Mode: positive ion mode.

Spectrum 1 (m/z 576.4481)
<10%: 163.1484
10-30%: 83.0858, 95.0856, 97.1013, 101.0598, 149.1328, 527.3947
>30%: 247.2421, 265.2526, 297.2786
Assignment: C31H62NO8+; most likely C31H58O8 as [M+NH4]+. No structure assigned. Confidence 0.99. Retention time: 12.1 min.
Annotated peaks: 527.3947 = C30H55O7+ loss of CH7NO; 297.2786 = C19H37O2+; 265.2526 = C18H33O+; 247.2421 = C18H31+; 163.1484 = C12H19+; 149.1328 = C11H17+; 101.0598 = C5H9O2+; 97.1013 = C7H13+; 95.0856 = C7H11+; 83.0858 = C6H11+

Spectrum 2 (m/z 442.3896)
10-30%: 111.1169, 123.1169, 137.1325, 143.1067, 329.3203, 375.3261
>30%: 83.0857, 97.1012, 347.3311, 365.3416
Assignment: Ion formula C26H52NO4+; adduct and structure open. Confidence 1.00. Retention time: 11.9 min.
Annotated peaks: 375.3261 = C25H43O2+ loss of CH9NO2; 365.3416 = C24H45O2+ loss of C2H7NO2; 347.3311 = C24H43O+ loss of C2H9NO3; 329.3203 = C24H41+; 143.1067 = C8H15O2+; 137.1325 = C10H17+; 123.1169 = C9H15+; 111.1169 = C8H15+; 97.1012 = C7H13+; 83.0857 = C6H11+

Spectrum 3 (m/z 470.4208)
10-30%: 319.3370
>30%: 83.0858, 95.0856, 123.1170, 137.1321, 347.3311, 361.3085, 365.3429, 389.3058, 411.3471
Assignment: Ion formula C28H56NO4+; adduct and structure open. Class: Fatty Acyls. Confidence 0.97. Retention time: 11.9 min.
Annotated peaks: 411.3471 = C25H47O4+ loss of C3H9N; 365.3429 = C24H45O2+; 319.3370 = C23H43+; 137.1321 = C10H17+; 123.1170 = C9H15+; 95.0856 = C7H11+; 83.0858 = C6H11+

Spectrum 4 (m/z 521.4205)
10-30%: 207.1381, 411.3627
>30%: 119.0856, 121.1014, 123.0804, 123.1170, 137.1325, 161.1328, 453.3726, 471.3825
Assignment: Ion formula C32H57O5+; adduct and structure open. Confidence 0.96. Retention time: 11.9 min.
Annotated peaks: 471.3825 = C31H51O3+ loss of CH6O2; 453.3726 = C31H49O2+ loss of CH8O3; 411.3627 = C29H47O+; 207.1381 = C13H19O2+; 161.1328 = C12H17+; 137.1325 = C10H17+; 123.1170 = C9H15+; 123.0804 = C8H11O+; 121.1014 = C9H13+; 119.0856 = C9H11+

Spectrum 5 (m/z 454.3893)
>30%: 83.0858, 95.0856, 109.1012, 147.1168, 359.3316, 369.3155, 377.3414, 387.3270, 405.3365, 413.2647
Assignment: C27H52NO4+; most likely C27H48O4 as [M+NH4]+. No structure assigned. Confidence 0.98. Retention time: 11.8 min.
Annotated peaks: 405.3365 = C26H45O3+ loss of CH7NO; 387.3270 = C26H43O2+ loss of CH9NO2; 377.3414 = C25H45O2+ loss of C2H7NO2; 369.3155 = C26H41O+ loss of CH11NO3; 359.3316 = C25H43O+ loss of C2H9NO3; 147.1168 = C11H15+; 109.1012 = C8H13+; 95.0856 = C7H11+; 83.0858 = C6H11+

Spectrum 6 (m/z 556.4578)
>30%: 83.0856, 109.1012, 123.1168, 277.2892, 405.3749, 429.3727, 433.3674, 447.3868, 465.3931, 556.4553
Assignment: Ion formula C32H62NO6+; adduct and structure open. Another ion of the same compound would help confirm this. Confidence 0.95. Retention time: 12.0 min.
Annotated peaks: 556.4553 = precursor; 465.3931 = C29H53O4+ loss of C3H9NO2; 429.3727 = C29H49O2+; 277.2892 = C20H37+; 123.1168 = C9H15+; 109.1012 = C8H13+; 83.0856 = C6H11+

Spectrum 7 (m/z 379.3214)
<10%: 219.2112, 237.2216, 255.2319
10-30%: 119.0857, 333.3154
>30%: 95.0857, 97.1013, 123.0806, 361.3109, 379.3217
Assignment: Ion formula C24H43O3+; adduct and structure open. Confidence 0.99. Retention time: 12.4 min.
Annotated peaks: 379.3217 = precursor; 361.3109 = C24H41O2+ loss of H2O; 333.3154 = C23H41O+ loss of CH2O2; 255.2319 = C16H31O2+; 237.2216 = C16H29O+; 219.2112 = C16H27+; 123.0806 = C8H11O+; 119.0857 = C9H11+; 97.1013 = C7H13+; 95.0857 = C7H11+

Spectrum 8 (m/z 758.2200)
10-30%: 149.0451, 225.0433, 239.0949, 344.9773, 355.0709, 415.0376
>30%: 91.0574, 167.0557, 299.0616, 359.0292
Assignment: Unassigned. Retention time: 12.6 min.

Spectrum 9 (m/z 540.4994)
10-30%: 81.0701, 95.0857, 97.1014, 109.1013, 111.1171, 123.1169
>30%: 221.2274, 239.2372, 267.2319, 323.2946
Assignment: Ion formula C33H66NO4+; adduct and structure open. Confidence 1.00. Retention time: 13.0 min.
Annotated peaks: 323.2946 = C21H39O2+; 267.2319 = C17H31O2+; 239.2372 = C16H31O+; 221.2274 = C16H29+; 123.1169 = C9H15+; 111.1171 = C8H15+; 109.1013 = C8H13+; 97.1014 = C7H13+; 95.0857 = C7H11+; 81.0701 = C6H9+

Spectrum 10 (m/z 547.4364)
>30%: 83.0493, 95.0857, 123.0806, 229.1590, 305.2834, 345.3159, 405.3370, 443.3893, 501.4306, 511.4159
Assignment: Level 4: C34H59O5+. Retention time: 12.3 min.
Annotated peaks: 511.4159 = C34H55O3+ loss of 2 H2O; 501.4306 = C33H57O3+ loss of CH2O2; 443.3893 = C30H51O2+; 405.3370 = C26H45O3+; 345.3159 = C24H41O+; 305.2834 = C21H37O+; 229.1590 = C16H21O+; 123.0806 = C8H11O+; 95.0857 = C7H11+; 83.0493 = C5H7O+

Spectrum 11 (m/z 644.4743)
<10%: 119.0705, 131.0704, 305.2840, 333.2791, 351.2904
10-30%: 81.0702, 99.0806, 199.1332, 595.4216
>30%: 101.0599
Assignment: C35H66NO9+; most likely C35H62O9 as [M+NH4]+. No structure assigned. Confidence 0.97. Retention time: 12.8 min.
Annotated peaks: 595.4216 = C34H59O8+ loss of CH7NO; 351.2904 = C22H39O3+; 333.2791 = C22H37O2+; 305.2840 = C21H37O+; 199.1332 = C11H19O3+; 131.0704 = C6H11O3+; 119.0705 = C5H11O3+; 101.0599 = C5H9O2+; 99.0806 = C6H11O+; 81.0702 = C6H9+

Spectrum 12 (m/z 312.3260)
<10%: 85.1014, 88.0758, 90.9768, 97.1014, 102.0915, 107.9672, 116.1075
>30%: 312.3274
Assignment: C20H42NO+; most likely C20H41NO as [M+H]+. No structure assigned. Confidence 0.99. Retention time: 12.4 min.
Possible structures for C20H41NO [M+H]+ (probability): 22% Icosanamide, CCCCCCCCCCCCCCCCCCCC(N)=O; 4% N-octadecylacetamide, CCCCCCCCCCCCCCCCCCNC(C)=O; 74% other
Annotated peaks: 312.3274 = precursor; 116.1075 = C6H14NO+; 102.0915 = C5H12NO+; 97.1014 = C7H13+; 88.0758 = C4H10NO+; 85.1014 = C6H13+

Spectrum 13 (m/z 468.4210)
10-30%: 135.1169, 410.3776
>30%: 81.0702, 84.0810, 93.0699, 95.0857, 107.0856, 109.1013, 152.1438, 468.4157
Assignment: Unassigned. Retention time: 13.0 min.

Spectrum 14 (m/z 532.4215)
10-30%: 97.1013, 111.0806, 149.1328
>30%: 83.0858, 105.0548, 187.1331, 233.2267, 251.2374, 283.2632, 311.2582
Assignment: C29H58NO7+; most likely C29H54O7 as [M+NH4]+. No structure assigned. Confidence 0.99. Retention time: 12.1 min.
Annotated peaks: 311.2582 = C19H35O3+; 283.2632 = C18H35O2+; 251.2374 = C17H31O+; 233.2267 = C17H29+; 187.1331 = C10H19O3+; 149.1328 = C11H17+; 111.0806 = C7H11O+; 105.0548 = C4H9O3+; 97.1013 = C7H13+; 83.0858 = C6H11+

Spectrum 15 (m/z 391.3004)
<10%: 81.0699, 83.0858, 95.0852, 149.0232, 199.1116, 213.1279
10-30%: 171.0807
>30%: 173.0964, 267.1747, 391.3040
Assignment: Ion formula C28H39O+; adduct and structure open. Confidence 0.97. Retention time: 12.5 min.
Annotated peaks: 391.3040 = precursor; 267.1747 = C19H23O+; 173.0964 = C12H13O+; 171.0807 = C12H11O+; 83.0858 = C6H11+

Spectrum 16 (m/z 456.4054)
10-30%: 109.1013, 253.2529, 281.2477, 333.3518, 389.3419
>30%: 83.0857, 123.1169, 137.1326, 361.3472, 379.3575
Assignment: Ion formula C27H54NO4+; adduct and structure open. Confidence 0.99. Retention time: 12.1 min.
Annotated peaks: 389.3419 = C26H45O2+ loss of CH9NO2; 379.3575 = C25H47O2+ loss of C2H7NO2; 361.3472 = C25H45O+ loss of C2H9NO3; 333.3518 = C24H45+; 281.2477 = C18H33O2+; 253.2529 = C17H33O+; 137.1326 = C10H17+; 123.1169 = C9H15+; 109.1013 = C8H13+; 83.0857 = C6H11+

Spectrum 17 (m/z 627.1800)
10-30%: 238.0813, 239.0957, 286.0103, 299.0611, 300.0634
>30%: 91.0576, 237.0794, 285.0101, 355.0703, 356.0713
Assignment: No confident match or formula. Retention time: 12.3 min.

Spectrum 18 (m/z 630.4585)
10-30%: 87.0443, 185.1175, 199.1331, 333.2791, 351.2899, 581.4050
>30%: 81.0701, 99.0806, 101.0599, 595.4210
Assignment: C34H64NO9+; most likely C34H60O9 as [M+NH4]+. No structure assigned. Confidence 0.97. Retention time: 12.1 min.
Annotated peaks: 595.4210 = C34H59O8+ loss of H2O + NH3; 581.4050 = C33H57O8+ loss of CH7NO; 351.2899 = C22H39O3+; 333.2791 = C22H37O2+; 199.1331 = C11H19O3+; 185.1175 = C10H17O3+; 101.0599 = C5H9O2+; 99.0806 = C6H11O+; 87.0443 = C4H7O2+; 81.0701 = C6H9+

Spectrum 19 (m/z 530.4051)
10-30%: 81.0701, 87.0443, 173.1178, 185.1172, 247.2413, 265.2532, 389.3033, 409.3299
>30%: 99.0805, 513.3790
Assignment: C29H56NO7+; most likely C29H52O7 as [M+NH4]+. No structure assigned. Confidence 0.91. Retention time: 12.0 min.
Annotated peaks: 513.3790 = C29H53O7+ loss of NH3; 265.2532 = C18H33O+; 185.1172 = C10H17O3+; 173.1178 = C9H17O3+; 99.0805 = C6H11O+; 87.0443 = C4H7O2+; 81.0701 = C6H9+

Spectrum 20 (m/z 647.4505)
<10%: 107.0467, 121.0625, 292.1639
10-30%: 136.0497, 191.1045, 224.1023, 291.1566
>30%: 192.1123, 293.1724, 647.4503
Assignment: C36H64NaO8+; most likely C36H64O8 as [M+Na]+. No structure assigned. Another ion of the same compound would help confirm this. Confidence 0.91. Retention time: 12.2 min.
Annotated peaks: 647.4503 = precursor; 293.1724 = C15H26NaO4+; 291.1566 = C15H24NaO4+; 191.1045 = C10H16NaO2+; 121.0625 = C6H10NaO+; 107.0467 = C5H8NaO+

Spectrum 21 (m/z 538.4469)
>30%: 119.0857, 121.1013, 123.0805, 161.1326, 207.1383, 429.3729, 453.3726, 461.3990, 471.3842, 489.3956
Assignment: C32H60NO5+; most likely C32H56O5 as [M+NH4]+. No structure assigned. Confidence 0.98. Retention time: 11.8 min.
Annotated peaks: 489.3956 = C31H53O4+ loss of CH7NO; 471.3842 = C31H51O3+ loss of CH9NO2; 461.3990 = C30H53O3+ loss of C2H7NO2; 453.3726 = C31H49O2+ loss of CH11NO3; 429.3729 = C29H49O2+; 207.1383 = C13H19O2+; 161.1326 = C12H17+; 123.0805 = C8H11O+; 121.1013 = C9H13+; 119.0857 = C9H11+

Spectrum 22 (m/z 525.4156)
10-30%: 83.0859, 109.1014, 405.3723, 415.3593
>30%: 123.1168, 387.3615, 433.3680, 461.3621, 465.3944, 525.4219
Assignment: C31H57O6+; most likely C31H56O6 as [M+H]+. No structure assigned. Class: Fatty Acyls. Confidence 0.96. Retention time: 12.5 min.
Annotated peaks: 525.4219 = precursor; 465.3944 = C29H53O4+ loss of C2H4O2; 461.3621 = C29H49O4+ loss of C2H8O2; 433.3680 = C28H49O3+ loss of C3H8O3; 405.3723 = C27H49O2+; 387.3615 = C27H47O+; 123.1168 = C9H15+; 109.1014 = C8H13+; 83.0859 = C6H11+

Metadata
Source given for the study: environmental samples
MS platform: Q Exactive
Study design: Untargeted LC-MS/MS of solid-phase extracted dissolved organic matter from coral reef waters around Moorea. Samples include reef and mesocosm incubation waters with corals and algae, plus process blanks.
Setting: coral reef, Moorea
Extract: solid-phase extraction (PPL)
Material: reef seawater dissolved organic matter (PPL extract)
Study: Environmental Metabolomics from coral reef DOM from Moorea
